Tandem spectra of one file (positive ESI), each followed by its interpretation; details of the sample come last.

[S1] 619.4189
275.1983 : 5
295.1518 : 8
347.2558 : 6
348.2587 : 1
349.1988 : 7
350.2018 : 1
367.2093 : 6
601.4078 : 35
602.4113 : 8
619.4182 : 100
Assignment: C34H60NaO8+; most likely C34H60O8 as [M+Na]+. No structure assigned. Elutes at 7.8 min.
Peak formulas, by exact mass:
  m/z 619.4182 C34H60NaO8+ (precursor)
  m/z 601.4078 C34H58NaO7+ (loss of H2O)
  m/z 367.2093 C18H32NaO6+
  m/z 349.1988 C18H30NaO5+
  m/z 347.2558 C20H36NaO3+
  m/z 295.1518 C14H24NaO5+
  m/z 275.1983 C16H28NaO2+

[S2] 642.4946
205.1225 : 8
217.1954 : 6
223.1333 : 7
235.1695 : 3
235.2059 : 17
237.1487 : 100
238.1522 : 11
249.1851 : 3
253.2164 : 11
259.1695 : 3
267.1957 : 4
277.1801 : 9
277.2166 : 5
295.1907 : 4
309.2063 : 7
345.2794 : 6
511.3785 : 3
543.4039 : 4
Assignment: C36H68NO8+; most likely C36H64O8 as [M+NH4]+. No structure assigned. Elutes at 7.9 min.
Peak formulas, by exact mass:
  m/z 543.4039 C34H55O5+ (loss of C2H13NO3)
  m/z 345.2794 C23H37O2+
  m/z 309.2063 C18H29O4+
  m/z 295.1907 C17H27O4+
  m/z 277.2166 C18H29O2+
  m/z 277.1801 C17H25O3+
  m/z 253.2164 C16H29O2+
  m/z 237.1487 C14H21O3+
  m/z 235.2059 C16H27O+
  m/z 223.1333 C13H19O3+
  m/z 217.1954 C16H25+
  m/z 205.1225 C13H17O2+

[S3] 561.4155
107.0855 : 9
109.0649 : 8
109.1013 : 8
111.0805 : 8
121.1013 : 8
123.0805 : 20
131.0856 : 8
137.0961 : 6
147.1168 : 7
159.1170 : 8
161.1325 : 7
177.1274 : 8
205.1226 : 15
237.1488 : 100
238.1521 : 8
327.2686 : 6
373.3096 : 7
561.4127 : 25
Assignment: Composition C34H57O6+; not identified further. Elutes at 8.0 min.
Peak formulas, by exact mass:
  m/z 561.4127 C34H57O6+ (precursor)
  m/z 373.3096 C25H41O2+
  m/z 327.2686 C23H35O+
  m/z 237.1488 C14H21O3+
  m/z 205.1226 C13H17O2+
  m/z 177.1274 C12H17O+
  m/z 161.1325 C12H17+
  m/z 159.1170 C12H15+
  m/z 147.1168 C11H15+
  m/z 137.0961 C9H13O+
  m/z 131.0856 C10H11+
  m/z 123.0805 C8H11O+
  m/z 121.1013 C9H13+
  m/z 111.0805 C7H11O+
  m/z 109.1013 C8H13+
  m/z 109.0649 C7H9O+
  m/z 107.0855 C8H11+

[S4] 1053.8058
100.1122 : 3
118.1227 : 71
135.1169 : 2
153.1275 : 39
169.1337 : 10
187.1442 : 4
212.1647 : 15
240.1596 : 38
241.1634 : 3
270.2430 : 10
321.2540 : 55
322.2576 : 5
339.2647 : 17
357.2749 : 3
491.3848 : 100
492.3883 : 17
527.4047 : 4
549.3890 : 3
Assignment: Composition C58H109N4O12+; not identified further. Likely class: Carboxylic acids and derivatives. Elutes at 8.2 min.
Peak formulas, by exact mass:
  m/z 491.3848 C29H51N2O4+
  m/z 339.2647 C19H35N2O3+
  m/z 321.2540 C19H33N2O2+
  m/z 270.2430 C16H32NO2+
  m/z 240.1596 C13H22NO3+
  m/z 212.1647 C12H22NO2+
  m/z 187.1442 C9H19N2O2+
  m/z 169.1337 C9H17N2O+
  m/z 153.1275 C10H17O+
  m/z 118.1227 C6H16NO+

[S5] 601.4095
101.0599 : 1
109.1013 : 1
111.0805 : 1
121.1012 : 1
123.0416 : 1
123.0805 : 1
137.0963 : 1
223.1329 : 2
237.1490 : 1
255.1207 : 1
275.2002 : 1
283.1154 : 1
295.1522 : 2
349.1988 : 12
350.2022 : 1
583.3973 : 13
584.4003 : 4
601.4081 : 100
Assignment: C34H58NaO7+; most likely C34H58O7 as [M+Na]+. No structure assigned. Elutes at 8.2 min.
Peak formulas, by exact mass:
  m/z 601.4081 C34H58NaO7+ (precursor)
  m/z 583.3973 C34H56NaO6+ (loss of H2O)
  m/z 349.1988 C18H30NaO5+
  m/z 295.1522 C14H24NaO5+
  m/z 283.1154 C12H20NaO6+
  m/z 275.2002 C18H27O2+
  m/z 255.1207 C11H20NaO5+
  m/z 237.1490 C14H21O3+
  m/z 223.1329 C13H19O3+
  m/z 123.0805 C8H11O+
  m/z 123.0416 C5H8NaO2+
  m/z 121.1012 C9H13+
  m/z 111.0805 C7H11O+
  m/z 101.0599 C5H9O2+

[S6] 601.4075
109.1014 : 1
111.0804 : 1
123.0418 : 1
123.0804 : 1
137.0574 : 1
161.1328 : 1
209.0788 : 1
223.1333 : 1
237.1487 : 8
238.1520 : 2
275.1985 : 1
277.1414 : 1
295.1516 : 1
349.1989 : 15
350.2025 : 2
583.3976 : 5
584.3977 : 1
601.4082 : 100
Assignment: C34H58NaO7+; most likely C34H58O7 as [M+Na]+. No structure assigned. Elutes at 8.2 min.
Peak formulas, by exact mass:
  m/z 601.4082 C34H58NaO7+ (precursor)
  m/z 583.3976 C34H56NaO6+ (loss of H2O)
  m/z 349.1989 C18H30NaO5+
  m/z 295.1516 C14H24NaO5+
  m/z 277.1414 C14H22NaO4+
  m/z 275.1985 C16H28NaO2+
  m/z 237.1487 C14H21O3+
  m/z 223.1333 C13H19O3+
  m/z 209.0788 C9H14NaO4+
  m/z 123.0804 C8H11O+
  m/z 111.0804 C7H11O+
  m/z 109.1014 C8H13+

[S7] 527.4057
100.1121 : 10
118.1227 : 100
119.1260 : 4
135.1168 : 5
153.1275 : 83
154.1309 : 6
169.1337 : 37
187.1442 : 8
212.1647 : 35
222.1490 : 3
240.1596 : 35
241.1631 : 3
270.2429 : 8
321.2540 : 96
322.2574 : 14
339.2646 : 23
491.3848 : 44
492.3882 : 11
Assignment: C29H55N2O6+; most likely C29H54N2O6 as [M+H]+. No structure assigned. Likely class: Carboxylic acids and derivatives. Elutes at 8.2 min.
Peak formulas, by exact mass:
  m/z 491.3848 C29H51N2O4+ (loss of 2 H2O)
  m/z 339.2646 C19H35N2O3+
  m/z 321.2540 C19H33N2O2+
  m/z 270.2429 C16H32NO2+
  m/z 240.1596 C13H22NO3+
  m/z 212.1647 C12H22NO2+
  m/z 187.1442 C9H19N2O2+
  m/z 169.1337 C9H17N2O+
  m/z 153.1275 C10H17O+
  m/z 135.1168 C10H15+
  m/z 118.1227 C6H16NO+
  m/z 100.1121 C6H14N+

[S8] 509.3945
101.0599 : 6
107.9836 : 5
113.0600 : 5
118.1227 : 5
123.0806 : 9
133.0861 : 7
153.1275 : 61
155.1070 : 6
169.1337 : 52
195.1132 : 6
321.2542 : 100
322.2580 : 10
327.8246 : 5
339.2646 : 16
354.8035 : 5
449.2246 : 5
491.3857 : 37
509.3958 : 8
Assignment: Composition C29H53N2O5+; not identified further. Elutes at 8.3 min.
Peak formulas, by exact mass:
  m/z 509.3958 C29H53N2O5+ (precursor)
  m/z 491.3857 C29H51N2O4+ (loss of H2O)
  m/z 339.2646 C19H35N2O3+
  m/z 321.2542 C19H33N2O2+
  m/z 195.1132 C10H15N2O2+
  m/z 169.1337 C9H17N2O+
  m/z 155.1070 C9H15O2+
  m/z 153.1275 C10H17O+
  m/z 123.0806 C8H11O+
  m/z 118.1227 C6H16NO+
  m/z 113.0600 C6H9O2+
  m/z 101.0599 C5H9O2+

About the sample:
Source: Variovorax sp. YR750
Mass spectrometer: Q Exactive
Medium: R2A
Extract: methanol-water (1:1)
Material: culture supernatant
Method: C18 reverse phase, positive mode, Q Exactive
Strain: Variovorax sp. YR750
Title: Populus trees 153 microbial isolates
Tags: Populus tree, Plant-microbiome
MassIVE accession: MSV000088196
